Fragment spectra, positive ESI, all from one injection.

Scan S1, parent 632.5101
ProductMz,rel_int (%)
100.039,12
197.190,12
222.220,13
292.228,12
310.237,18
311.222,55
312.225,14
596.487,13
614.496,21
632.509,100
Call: C35H70NO8+; most likely C35H69NO8 as [M+H]+. No structure assigned. Estimated probability 0.91. tR 10.0 min.
Assigned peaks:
  100.039 = C4H6NO2+
  197.190 = C13H25O+
  292.228 = C18H30NO2+
  310.237 = C18H32NO3+
  311.222 = C18H31O4+
  596.487 = C35H66NO6+ (2 H2O lost)
  632.509 = precursor

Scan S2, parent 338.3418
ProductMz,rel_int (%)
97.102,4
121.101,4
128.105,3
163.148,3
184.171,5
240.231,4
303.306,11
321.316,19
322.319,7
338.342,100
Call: C22H44NO+; most likely C22H43NO as [M+H]+. No structure assigned. Estimated probability 0.99. tR 10.0 min.
Assigned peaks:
  97.102 = C7H13+
  121.101 = C9H13+
  163.148 = C12H19+
  303.306 = C22H39+ (H2O + NH3 lost)
  321.316 = C22H41O+ (NH3 lost)
  338.342 = precursor

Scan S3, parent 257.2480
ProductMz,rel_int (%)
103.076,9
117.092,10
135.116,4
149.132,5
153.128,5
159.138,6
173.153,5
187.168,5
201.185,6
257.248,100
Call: Composition C16H33O2+; not identified further. Class: Fatty Acyls. Estimated probability 0.99. tR 8.7 min.
Assigned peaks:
  103.076 = C5H11O2+
  117.092 = C6H13O2+
  135.116 = C10H15+
  159.138 = C9H19O2+ (C7H14 lost)
  173.153 = C10H21O2+ (C6H12 lost)
  201.185 = C12H25O2+ (C4H8 lost)
  257.248 = precursor

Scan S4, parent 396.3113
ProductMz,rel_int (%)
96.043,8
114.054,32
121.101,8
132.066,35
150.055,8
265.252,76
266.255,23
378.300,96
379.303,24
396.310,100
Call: Composition C23H42NO4+; not identified further. Estimated probability 1.00. tR 8.1 min.
Assigned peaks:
  114.054 = C5H8NO2+
  121.101 = C9H13+
  132.066 = C5H10NO3+
  150.055 = C8H8NO2+
  265.252 = C18H33O+
  378.300 = C23H40NO3+ (H2O lost)
  396.310 = precursor

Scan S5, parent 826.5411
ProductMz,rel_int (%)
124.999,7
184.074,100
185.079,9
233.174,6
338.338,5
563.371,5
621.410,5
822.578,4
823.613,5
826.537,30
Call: Level 3: PC 40:10 | C48H76NO8P | [M+H]+. tR 10.1 min.
Assigned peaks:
  124.999 = C2H6O4P+
  233.174 = C12H25O4+
  826.537 = precursor

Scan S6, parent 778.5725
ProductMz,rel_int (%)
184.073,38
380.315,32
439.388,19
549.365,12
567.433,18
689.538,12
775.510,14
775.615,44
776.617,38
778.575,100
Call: Precursor ion composition C45H81NO7P+; no structure assigned. tR 10.0 min.
Assigned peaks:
  184.073 = C5H15NO4P+
  380.315 = C23H42NO3+
  778.575 = precursor

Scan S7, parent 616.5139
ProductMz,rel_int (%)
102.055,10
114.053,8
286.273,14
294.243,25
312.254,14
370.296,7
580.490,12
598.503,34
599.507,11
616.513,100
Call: C35H70NO7+; most likely C35H69NO7 as [M+H]+. No structure assigned. Estimated probability 0.96. tR 10.3 min.
Assigned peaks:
  102.055 = C4H8NO2+
  286.273 = C17H36NO2+
  294.243 = C18H32NO2+
  312.254 = C18H34NO3+
  370.296 = C21H40NO4+
  598.503 = C35H68NO6+ (H2O lost)
  616.513 = precursor

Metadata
Sample origin: Cyanobacteria
Instrument: maXis
Data set: Cyanobacteria Plate 32 33 34
Tags: cyanobacterial extracts
MassIVE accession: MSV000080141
